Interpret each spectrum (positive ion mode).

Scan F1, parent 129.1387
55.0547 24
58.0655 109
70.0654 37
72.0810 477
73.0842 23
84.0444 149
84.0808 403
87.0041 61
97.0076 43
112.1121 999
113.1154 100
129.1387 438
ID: Composition C7H17N2+; not identified further. Confidence 1.00. Retention time: 2.5 min.
Peak formulas, by exact mass: 129.1387 = C7H17N2+ precursor | 112.1121 = C7H14N+ (loss of NH3) | 84.0808 = C5H10N+ (loss of C2H7N) | 72.0810 = C4H10N+ (loss of C3H7N) | 58.0655 = C3H8N+ (loss of C4H9N)

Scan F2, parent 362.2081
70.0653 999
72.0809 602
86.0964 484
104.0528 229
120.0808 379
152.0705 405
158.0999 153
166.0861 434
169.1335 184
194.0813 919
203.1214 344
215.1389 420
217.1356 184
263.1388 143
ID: Ion C19H28N3O4+, likely [M+H]+ of C19H27N3O4; structure open. Confidence 0.96. Retention time: 2.5 min.
Possible structures for C19H27N3O4 [M+H]+ (probability): Pro-Val-Phe, CC(C)C(NC(=O)C1CCCN1)C(=O)NC(Cc1ccccc1)C(=O)O 0.05 | Pro-Phe-Val, CC(C)C(NC(=O)C(Cc1ccccc1)NC(=O)C1CCCN1)C(=O)O 0.05 | other 0.90
Peak formulas, by exact mass: 263.1388 = C14H19N2O3+ (loss of C5H9NO) | 215.1389 = C10H19N2O3+ | 194.0813 = C10H12NO3+ | 169.1335 = C9H17N2O+ | 166.0861 = C9H12NO2+ | 152.0705 = C8H10NO2+ | 120.0808 = C8H10N+ | 86.0964 = C5H12N+ | 72.0809 = C4H10N+ | 70.0653 = C4H8N+

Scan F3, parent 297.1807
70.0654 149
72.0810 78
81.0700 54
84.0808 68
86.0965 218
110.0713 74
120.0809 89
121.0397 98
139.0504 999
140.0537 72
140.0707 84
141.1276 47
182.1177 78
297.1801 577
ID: Ion formula probably C15H25N2O4+. Another ion of the same compound would help confirm this. Confidence 0.85. Retention time: 2.6 min.
Peak formulas, by exact mass: 297.1801 = C15H25N2O4+ precursor | 182.1177 = C10H16NO2+ | 141.1276 = C9H17O+ | 140.0707 = C7H10NO2+ | 139.0504 = C6H7N2O2+ | 121.0397 = C6H5N2O+ | 120.0809 = C8H10N+ | 86.0965 = C5H12N+ | 84.0808 = C5H10N+ | 81.0700 = C6H9+ | 72.0810 = C4H10N+ | 70.0654 = C4H8N+

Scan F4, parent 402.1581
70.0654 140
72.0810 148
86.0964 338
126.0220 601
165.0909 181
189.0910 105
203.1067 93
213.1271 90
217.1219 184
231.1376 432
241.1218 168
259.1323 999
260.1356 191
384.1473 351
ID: Ion C18H28NO7S+, likely [M+H]+ of C18H27NO7S; structure open. Confidence 0.93. Retention time: 2.8 min.
Possible structures for C18H27NO7S [M+H]+ (probability): CC1=C(C)C(=O)C(CCC(C)(O)CCC(=O)NCCS(=O)(=O)O)=C(C)C1=O (in silico) 0.11 | other 0.89
Peak formulas, by exact mass: 384.1473 = C18H26NO6S+ (loss of H2O) | 259.1323 = C16H19O3+ | 241.1218 = C16H17O2+ | 231.1376 = C15H19O2+ | 217.1219 = C14H17O2+ | 213.1271 = C15H17O+ | 203.1067 = C13H15O2+ | 189.0910 = C12H13O2+ | 165.0909 = C10H13O2+ | 126.0220 = C2H8NO3S+ | 86.0964 = C5H12N+ | 72.0810 = C4H10N+ | 70.0654 = C4H8N+

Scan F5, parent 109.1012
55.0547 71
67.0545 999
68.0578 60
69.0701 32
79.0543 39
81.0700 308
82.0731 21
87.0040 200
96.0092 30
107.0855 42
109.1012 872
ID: Composition C8H13+; not identified further. Confidence 1.00. Retention time: 2.8 min.
Peak formulas, by exact mass: 109.1012 = C8H13+ precursor | 81.0700 = C6H9+ (loss of C2H4) | 67.0545 = C5H7+ (loss of C3H6) | 55.0547 = C4H7+ (loss of C4H6)

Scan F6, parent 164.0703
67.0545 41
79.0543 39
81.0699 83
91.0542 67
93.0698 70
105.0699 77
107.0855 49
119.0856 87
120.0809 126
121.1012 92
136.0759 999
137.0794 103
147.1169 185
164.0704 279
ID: Composition C9H10NO2+; not identified further. Confidence 0.99. Retention time: 2.9 min.
Peak formulas, by exact mass: 164.0704 = C9H10NO2+ precursor | 136.0759 = C8H10NO+ (loss of CO) | 120.0809 = C8H10N+ (loss of CO2) | 105.0699 = C8H9+ (loss of CHNO2) | 93.0698 = C7H9+ (loss of C2HNO2) | 91.0542 = C7H7+ (loss of C2H3NO2) | 81.0699 = C6H9+ (loss of C3HNO2) | 67.0545 = C5H7+ (loss of C4H3NO2)

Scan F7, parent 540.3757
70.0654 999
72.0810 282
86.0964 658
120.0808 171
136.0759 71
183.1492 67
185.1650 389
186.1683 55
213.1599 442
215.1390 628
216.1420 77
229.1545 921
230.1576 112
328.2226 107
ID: Ion C27H50N5O6+, likely [M+H]+ of C27H49N5O6; structure open. Confidence 0.98. Retention time: 3.1 min.
Peak formulas, by exact mass: 328.2226 = C16H30N3O4+ | 229.1545 = C11H21N2O3+ | 215.1390 = C10H19N2O3+ | 213.1599 = C11H21N2O2+ | 185.1650 = C10H21N2O+ | 183.1492 = C10H19N2O+ | 136.0759 = C8H10NO+ | 120.0808 = C8H10N+ | 86.0964 = C5H12N+ | 72.0810 = C4H10N+ | 70.0654 = C4H8N+

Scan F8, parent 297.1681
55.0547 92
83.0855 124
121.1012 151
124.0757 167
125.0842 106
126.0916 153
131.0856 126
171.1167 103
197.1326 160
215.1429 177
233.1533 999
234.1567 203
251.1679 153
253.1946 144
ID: Ion C16H25O5+, likely [M+H]+ of C16H24O5; structure open. Confidence 0.90. Retention time: 3.3 min.
Peak formulas, by exact mass: 233.1533 = C15H21O2+ (loss of CH2O2 + H2O) | 215.1429 = C15H19O+ (loss of CH6O4) | 197.1326 = C15H17+ | 171.1167 = C13H15+ | 131.0856 = C10H11+ | 121.1012 = C9H13+ | 83.0855 = C6H11+ | 55.0547 = C4H7+

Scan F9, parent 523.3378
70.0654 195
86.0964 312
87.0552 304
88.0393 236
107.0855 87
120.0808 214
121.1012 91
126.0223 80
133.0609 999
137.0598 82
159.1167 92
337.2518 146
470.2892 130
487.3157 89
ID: Ion C28H47N2O7+, likely [M+H]+ of C28H46N2O7; structure open. Class: Steroids and steroid derivatives. Confidence 0.93. Retention time: 3.4 min.
Peak formulas, by exact mass: 487.3157 = C28H43N2O5+ (loss of 2 H2O) | 470.2892 = C28H40NO5+ (loss of 2 H2O + NH3) | 159.1167 = C12H15+ | 137.0598 = C8H9O2+ | 133.0609 = C4H9N2O3+ | 121.1012 = C9H13+ | 120.0808 = C8H10N+ | 107.0855 = C8H11+ | 88.0393 = C3H6NO2+ | 87.0552 = C3H7N2O+ | 86.0964 = C5H12N+ | 70.0654 = C4H8N+

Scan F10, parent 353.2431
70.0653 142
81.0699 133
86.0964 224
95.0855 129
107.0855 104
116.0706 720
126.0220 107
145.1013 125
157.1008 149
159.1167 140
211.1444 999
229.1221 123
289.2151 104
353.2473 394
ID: The ion is best explained as C19H33N2O4+. Retention time: 3.4 min.
Peak formulas, by exact mass: 353.2473 = C19H33N2O4+ precursor | 211.1444 = C11H19N2O2+ | 159.1167 = C12H15+ | 157.1008 = C12H13+ | 145.1013 = C11H13+ | 116.0706 = C5H10NO2+ | 107.0855 = C8H11+ | 95.0855 = C7H11+ | 86.0964 = C5H12N+ | 81.0699 = C6H9+ | 70.0653 = C4H8N+

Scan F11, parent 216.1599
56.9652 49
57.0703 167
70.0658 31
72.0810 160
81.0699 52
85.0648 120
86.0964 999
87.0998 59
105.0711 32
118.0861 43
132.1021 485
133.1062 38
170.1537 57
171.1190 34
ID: Level 3: related to the [M+H]+ ion of Leu-C7:0, CCCCCCC(=O)NC(CC(C)C)C(=O)O, with -C2H4 (-28.0313 Da). Likely C11H21NO3, observed as [M+H]+. The formula is firmer than the structure. Retention time: 3.4 min.
Peak formulas, by exact mass: 170.1537 = C10H20NO+ (loss of CH2O2) | 132.1021 = C6H14NO2+ (loss of C5H8O) | 105.0711 = C8H9+ | 86.0964 = C5H12N+ | 85.0648 = C5H9O+ | 57.0703 = C4H9+

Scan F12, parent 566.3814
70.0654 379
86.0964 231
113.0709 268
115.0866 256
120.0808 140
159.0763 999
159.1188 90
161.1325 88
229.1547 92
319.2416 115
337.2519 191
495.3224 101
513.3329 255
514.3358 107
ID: Ion C30H52N3O7+, likely [M+H]+ of C30H51N3O7; structure open. Class: Steroids and steroid derivatives. Confidence 0.80. Retention time: 3.4 min.
Possible structures for C30H51N3O7 [M+H]+ (probability): Citrulline-gMCA, CC(CCC(=O)NC(CCCNC(N)=O)C(=O)O)C1CCC2C3C(O)C(O)C4CC(O)CCC4(C)C3CCC12C (in silico) 0.15 | other 0.85
Peak formulas, by exact mass: 513.3329 = C30H45N2O5+ (loss of 2 H2O + NH3) | 495.3224 = C30H43N2O4+ (loss of H9NO3) | 229.1547 = C11H21N2O3+ | 161.1325 = C12H17+ | 159.0763 = C6H11N2O3+ | 120.0808 = C8H10N+ | 115.0866 = C5H11N2O+ | 113.0709 = C5H9N2O+ | 86.0964 = C5H12N+ | 70.0654 = C4H8N+

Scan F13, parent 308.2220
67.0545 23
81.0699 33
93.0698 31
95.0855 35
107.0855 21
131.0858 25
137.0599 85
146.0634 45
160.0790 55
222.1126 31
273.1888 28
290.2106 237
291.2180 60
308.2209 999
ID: Ion formula probably C18H30NO3+. Confidence 0.75. Retention time: 3.5 min.
Peak formulas, by exact mass: 308.2209 = C18H30NO3+ precursor | 291.2180 = C18H29NO2+• | 290.2106 = C18H28NO2+ (loss of H2O) | 222.1126 = C12H16NO3+ (loss of C6H14) | 137.0599 = C8H9O2+ | 131.0858 = C10H11+ | 107.0855 = C8H11+ | 95.0855 = C7H11+ | 93.0698 = C7H9+ | 81.0699 = C6H9+ | 67.0545 = C5H7+

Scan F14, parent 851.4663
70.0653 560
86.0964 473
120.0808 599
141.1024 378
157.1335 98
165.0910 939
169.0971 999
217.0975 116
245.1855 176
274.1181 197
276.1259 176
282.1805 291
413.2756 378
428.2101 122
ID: Composition C43H63N8O10+; not identified further. Confidence 0.90. Retention time: 3.5 min.
Peak formulas, by exact mass: 282.1805 = C14H24N3O3+ | 274.1181 = C14H16N3O3+ | 245.1855 = C12H25N2O3+ | 217.0975 = C12H13N2O2+ | 169.0971 = C8H13N2O2+ | 165.0910 = C10H13O2+ | 157.1335 = C8H17N2O+ | 141.1024 = C7H13N2O+ | 120.0808 = C8H10N+ | 86.0964 = C5H12N+ | 70.0653 = C4H8N+

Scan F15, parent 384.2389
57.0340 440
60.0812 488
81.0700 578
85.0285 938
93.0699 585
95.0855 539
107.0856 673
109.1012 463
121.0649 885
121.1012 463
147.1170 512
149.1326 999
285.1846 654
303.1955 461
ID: [M+H]+ of CAR 13:3;O2, C20H33NO6 (rule-based lipid annotation). Retention time: 3.6 min.
Peak formulas, by exact mass: 303.1955 = C19H27O3+ (loss of CH7NO3) | 285.1846 = C19H25O2+ (loss of CH9NO4) | 149.1326 = C11H17+ | 147.1170 = C11H15+ | 121.1012 = C9H13+ | 121.0649 = C8H9O+ | 109.1012 = C8H13+ | 107.0856 = C8H11+ | 95.0855 = C7H11+ | 93.0699 = C7H9+ | 85.0285 = C4H5O2+ | 81.0700 = C6H9+ | 60.0812 = C3H10N+ | 57.0340 = C3H5O+

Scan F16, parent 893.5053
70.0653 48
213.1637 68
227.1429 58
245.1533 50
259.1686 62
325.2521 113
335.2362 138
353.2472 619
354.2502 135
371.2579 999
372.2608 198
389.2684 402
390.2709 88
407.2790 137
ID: Not annotated. Retention time: 3.7 min.

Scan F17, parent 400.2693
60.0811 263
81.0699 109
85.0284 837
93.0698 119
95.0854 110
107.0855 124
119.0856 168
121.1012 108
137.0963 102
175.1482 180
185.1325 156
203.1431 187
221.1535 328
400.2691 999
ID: acylcarnitine; CAR 14:2;O2; C21H37NO6; [M+H]+. Retention time: 3.7 min.
Peak formulas, by exact mass: 400.2691 = C21H38NO6+ precursor | 221.1535 = C14H21O2+ | 203.1431 = C14H19O+ | 185.1325 = C14H17+ | 175.1482 = C13H19+ | 137.0963 = C9H13O+ | 121.1012 = C9H13+ | 119.0856 = C9H11+ | 107.0855 = C8H11+ | 95.0854 = C7H11+ | 93.0698 = C7H9+ | 85.0284 = C4H5O2+ | 81.0699 = C6H9+ | 60.0811 = C3H10N+

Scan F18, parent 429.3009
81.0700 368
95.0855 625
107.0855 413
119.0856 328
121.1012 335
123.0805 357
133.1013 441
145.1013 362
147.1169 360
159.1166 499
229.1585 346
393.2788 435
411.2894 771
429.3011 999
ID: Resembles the [M+H-2H2O]+ spectrum of 3-Dehydrocholic acid (CC(CCC(=O)O)C1CCC2C3C(O)CC4CC(=O)CCC4(C)C3CC(O)C12C, m/z 371.2581); the precursor differs by +C3H6O. Ion formula C27H41O4+. The link is tentative. Retention time: 3.7 min.
Peak formulas, by exact mass: 429.3011 = C27H41O4+ precursor | 411.2894 = C27H39O3+ (loss of H2O) | 393.2788 = C27H37O2+ (loss of 2 H2O) | 229.1585 = C16H21O+ | 159.1166 = C12H15+ | 147.1169 = C11H15+ | 145.1013 = C11H13+ | 133.1013 = C10H13+ | 123.0805 = C8H11O+ | 121.1012 = C9H13+ | 119.0856 = C9H11+ | 107.0855 = C8H11+ | 95.0855 = C7H11+

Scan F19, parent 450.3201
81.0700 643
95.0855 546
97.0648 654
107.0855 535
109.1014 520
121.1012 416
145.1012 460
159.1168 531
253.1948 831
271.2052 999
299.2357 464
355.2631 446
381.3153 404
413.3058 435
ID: Composition C26H44NO5+; not identified further. Confidence 0.99. Retention time: 3.9 min.
Peak formulas, by exact mass: 355.2631 = C24H35O2+ (loss of C2H9NO3) | 299.2357 = C21H31O+ | 271.2052 = C19H27O+ | 159.1168 = C12H15+ | 145.1012 = C11H13+ | 121.1012 = C9H13+ | 109.1014 = C8H13+ | 107.0855 = C8H11+ | 97.0648 = C6H9O+ | 95.0855 = C7H11+ | 81.0700 = C6H9+

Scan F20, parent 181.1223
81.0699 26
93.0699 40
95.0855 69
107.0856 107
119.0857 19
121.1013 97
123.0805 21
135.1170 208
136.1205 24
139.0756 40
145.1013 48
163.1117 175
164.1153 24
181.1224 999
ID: [M+H]+, C11H16O2, CC1(C)CCCC2(C)OC(=O)C=C12, Dihydroactinidiolide [level 2]. Retention time: 3.9 min.
Peak formulas, by exact mass: 181.1224 = C11H17O2+ precursor | 163.1117 = C11H15O+ (loss of H2O) | 145.1013 = C11H13+ (loss of 2 H2O) | 139.0756 = C8H11O2+ (loss of C3H6) | 135.1170 = C10H15+ (loss of CH2O2) | 123.0805 = C8H11O+ (loss of C3H6O) | 121.1013 = C9H13+ (loss of C2H4O2) | 119.0857 = C9H11+ (loss of C2H6O2) | 107.0856 = C8H11+ (loss of C3H6O2) | 95.0855 = C7H11+ (loss of C4H6O2) | 93.0699 = C7H9+ (loss of C4H8O2) | 81.0699 = C6H9+

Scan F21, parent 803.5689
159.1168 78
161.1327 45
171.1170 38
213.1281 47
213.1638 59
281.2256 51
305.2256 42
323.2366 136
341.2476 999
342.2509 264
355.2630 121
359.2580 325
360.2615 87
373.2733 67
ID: No confident match or formula. Retention time: 4.0 min.

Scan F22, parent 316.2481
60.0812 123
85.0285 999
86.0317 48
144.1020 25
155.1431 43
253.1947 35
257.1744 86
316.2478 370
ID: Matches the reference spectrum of CAR 10:0: C17H33NO4, ion [M+H]+. Retention time: 4.1 min.
Peak formulas, by exact mass: 316.2478 = C17H34NO4+ precursor | 257.1744 = C14H25O4+ (loss of C3H9N) | 155.1431 = C10H19O+ | 144.1020 = C7H14NO2+ | 85.0285 = C4H5O2+ | 60.0812 = C3H10N+

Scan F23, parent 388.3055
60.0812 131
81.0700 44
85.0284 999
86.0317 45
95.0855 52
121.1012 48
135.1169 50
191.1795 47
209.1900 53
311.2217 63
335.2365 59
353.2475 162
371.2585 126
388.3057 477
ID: Lipid: CAR 14:0;O (C21H41NO5, [M+H]+). The places of the oxygens and of any double bond are not determined. Retention time: 4.2 min.
Peak formulas, by exact mass: 388.3057 = C21H42NO5+ precursor | 311.2217 = C18H31O4+ (loss of C3H11NO) | 209.1900 = C14H25O+ | 191.1795 = C14H23+ | 135.1169 = C10H15+ | 121.1012 = C9H13+ | 95.0855 = C7H11+ | 85.0284 = C4H5O2+ | 81.0700 = C6H9+ | 60.0812 = C3H10N+

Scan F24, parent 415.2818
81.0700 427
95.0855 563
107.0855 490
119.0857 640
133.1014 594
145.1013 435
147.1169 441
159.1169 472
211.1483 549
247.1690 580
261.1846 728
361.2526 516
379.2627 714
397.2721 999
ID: Composition C26H39O4+; not identified further. Confidence 1.00. Retention time: 4.2 min.
Possible structures for C26H38O4 [M+H]+ (probability): CC=C1C(=O)C2C(CCC3(C)C(C(C)CCC(=O)O)CCC23)C2(C)CCC(=O)CC12 0.18 | other 0.82
Peak formulas, by exact mass: 397.2721 = C26H37O3+ (loss of H2O) | 379.2627 = C26H35O2+ (loss of 2 H2O) | 361.2526 = C26H33O+ (loss of 3 H2O) | 261.1846 = C17H25O2+ | 247.1690 = C16H23O2+ | 211.1483 = C16H19+ | 159.1169 = C12H15+ | 147.1169 = C11H15+ | 145.1013 = C11H13+ | 133.1014 = C10H13+ | 119.0857 = C9H11+ | 107.0855 = C8H11+ | 95.0855 = C7H11+ | 81.0700 = C6H9+

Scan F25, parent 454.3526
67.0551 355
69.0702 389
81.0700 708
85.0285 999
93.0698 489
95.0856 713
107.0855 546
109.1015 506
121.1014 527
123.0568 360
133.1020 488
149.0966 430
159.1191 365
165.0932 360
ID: acylcarnitine; CAR 19:2;O; C26H47NO5; [M+H]+. The places of the oxygens and of any double bond are not determined. Retention time: 4.3 min.
Peak formulas, by exact mass: 149.0966 = C10H13O+ | 133.1020 = C10H13+ | 121.1014 = C9H13+ | 109.1015 = C8H13+ | 107.0855 = C8H11+ | 95.0856 = C7H11+ | 93.0698 = C7H9+ | 85.0285 = C4H5O2+ | 81.0700 = C6H9+ | 69.0702 = C5H9+ | 67.0551 = C5H7+

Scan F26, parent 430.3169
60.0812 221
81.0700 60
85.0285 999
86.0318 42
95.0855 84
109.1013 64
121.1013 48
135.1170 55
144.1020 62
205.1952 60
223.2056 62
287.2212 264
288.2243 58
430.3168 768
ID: CAR 16:1;O2, C23H43NO6, [M+H]+; acylcarnitine by its class-specific fragments. Retention time: 4.4 min.
Peak formulas, by exact mass: 430.3168 = C23H44NO6+ precursor | 287.2212 = C16H31O4+ | 223.2056 = C15H27O+ | 205.1952 = C15H25+ | 144.1020 = C7H14NO2+ | 135.1170 = C10H15+ | 121.1013 = C9H13+ | 109.1013 = C8H13+ | 95.0855 = C7H11+ | 85.0285 = C4H5O2+ | 81.0700 = C6H9+ | 60.0812 = C3H10N+

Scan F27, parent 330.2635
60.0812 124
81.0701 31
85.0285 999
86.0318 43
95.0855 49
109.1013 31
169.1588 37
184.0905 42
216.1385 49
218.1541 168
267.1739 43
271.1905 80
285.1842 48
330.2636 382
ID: [M+H]+ of CAR 11:0, C18H35NO4 (rule-based lipid annotation). Retention time: 4.4 min.
Peak formulas, by exact mass: 330.2636 = C18H36NO4+ precursor | 271.1905 = C15H27O4+ (loss of C3H9N) | 95.0855 = C7H11+ | 85.0285 = C4H5O2+ | 60.0812 = C3H10N+

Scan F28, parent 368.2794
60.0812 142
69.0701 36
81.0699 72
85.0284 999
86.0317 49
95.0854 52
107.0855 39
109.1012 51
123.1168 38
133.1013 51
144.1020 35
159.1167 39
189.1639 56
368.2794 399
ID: Lipid: CAR 14:2 (C21H37NO4, [M+H]+). Retention time: 4.7 min.
Peak formulas, by exact mass: 368.2794 = C21H38NO4+ precursor | 189.1639 = C14H21+ | 133.1013 = C10H13+ | 109.1012 = C8H13+ | 95.0854 = C7H11+ | 85.0284 = C4H5O2+ | 81.0699 = C6H9+ | 60.0812 = C3H10N+

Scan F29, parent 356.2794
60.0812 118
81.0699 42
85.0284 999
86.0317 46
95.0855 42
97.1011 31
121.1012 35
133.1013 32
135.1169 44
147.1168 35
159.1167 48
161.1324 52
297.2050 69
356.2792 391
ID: Lipid: CAR 13:1 (C20H37NO4, [M+H]+). Retention time: 4.7 min.
Peak formulas, by exact mass: 356.2792 = C20H38NO4+ precursor | 297.2050 = C17H29O4+ (loss of C3H9N) | 161.1324 = C12H17+ | 159.1167 = C12H15+ | 135.1169 = C10H15+ | 95.0855 = C7H11+ | 85.0284 = C4H5O2+ | 81.0699 = C6H9+ | 60.0812 = C3H10N+

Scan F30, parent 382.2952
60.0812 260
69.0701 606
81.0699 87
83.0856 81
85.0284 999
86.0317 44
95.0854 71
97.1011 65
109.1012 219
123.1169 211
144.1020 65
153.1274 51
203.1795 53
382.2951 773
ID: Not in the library, but it fragments like CAR 18:2 offset by -42.0470 = -C3H6. Ion C22H40NO4+, neutral C22H39NO4. Most simply C3H6 fewer (shorter chain), position undetermined. The link is tentative. Retention time: 4.7 min.
Peak formulas, by exact mass: 382.2951 = C22H40NO4+ precursor | 203.1795 = C15H23+ | 144.1020 = C7H14NO2+ | 123.1169 = C9H15+ | 109.1012 = C8H13+ | 97.1011 = C7H13+ | 95.0854 = C7H11+ | 85.0284 = C4H5O2+ | 83.0856 = C6H11+ | 81.0699 = C6H9+ | 69.0701 = C5H9+ | 60.0812 = C3H10N+

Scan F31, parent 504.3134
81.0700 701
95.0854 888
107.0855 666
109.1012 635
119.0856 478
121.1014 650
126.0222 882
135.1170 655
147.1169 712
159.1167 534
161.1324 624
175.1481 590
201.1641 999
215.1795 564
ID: Composition C29H46NO4S+; not identified further. Another ion of the same compound would help confirm this. Confidence 0.91. Retention time: 4.7 min.
Peak formulas, by exact mass: 215.1795 = C16H23+ | 201.1641 = C15H21+ | 175.1481 = C13H19+ | 161.1324 = C12H17+ | 159.1167 = C12H15+ | 147.1169 = C11H15+ | 135.1170 = C10H15+ | 126.0222 = C2H8NO3S+ | 121.1014 = C9H13+ | 119.0856 = C9H11+ | 109.1012 = C8H13+ | 107.0855 = C8H11+ | 95.0854 = C7H11+ | 81.0700 = C6H9+

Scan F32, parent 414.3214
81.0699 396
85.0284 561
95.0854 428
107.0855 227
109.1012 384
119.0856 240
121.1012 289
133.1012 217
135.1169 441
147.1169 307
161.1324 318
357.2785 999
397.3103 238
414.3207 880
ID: Lipid: CAR 16:1;O (C23H43NO5, [M+H]+). Retention time: 4.7 min.
Peak formulas, by exact mass: 414.3207 = C23H44NO5+ precursor | 161.1324 = C12H17+ | 147.1169 = C11H15+ | 135.1169 = C10H15+ | 133.1012 = C10H13+ | 121.1012 = C9H13+ | 119.0856 = C9H11+ | 109.1012 = C8H13+ | 107.0855 = C8H11+ | 95.0854 = C7H11+ | 85.0284 = C4H5O2+ | 81.0699 = C6H9+

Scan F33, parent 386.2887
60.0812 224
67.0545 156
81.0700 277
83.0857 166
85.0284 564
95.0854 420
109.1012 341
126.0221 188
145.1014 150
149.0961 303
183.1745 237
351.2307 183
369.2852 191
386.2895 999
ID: CAR 14:1;O, C21H39NO5, [M+H]+; acylcarnitine by its class-specific fragments. Retention time: 4.8 min.
Peak formulas, by exact mass: 386.2895 = C21H40NO5+ precursor | 183.1745 = C12H23O+ | 149.0961 = C10H13O+ | 145.1014 = C11H13+ | 109.1012 = C8H13+ | 95.0854 = C7H11+ | 85.0284 = C4H5O2+ | 83.0857 = C6H11+ | 81.0700 = C6H9+ | 67.0545 = C5H7+ | 60.0812 = C3H10N+

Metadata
Organism: Mus musculus
Mass spectrometer: Q-Exactive
Preparation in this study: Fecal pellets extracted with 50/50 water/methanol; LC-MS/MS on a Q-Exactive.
Extract: 50/50 water/methanol
Setting: On counter
Dose: 8 weeks
Genotype: LDLR knockout
Latitude and longitude as deposited: 32.84 N, 117.26 W
Treatment: room air control
Material: feces
Medium: high-fat diet
Cage: 3
Time: collection 13
Dataset: Mouse Fecal Metabolites
MassIVE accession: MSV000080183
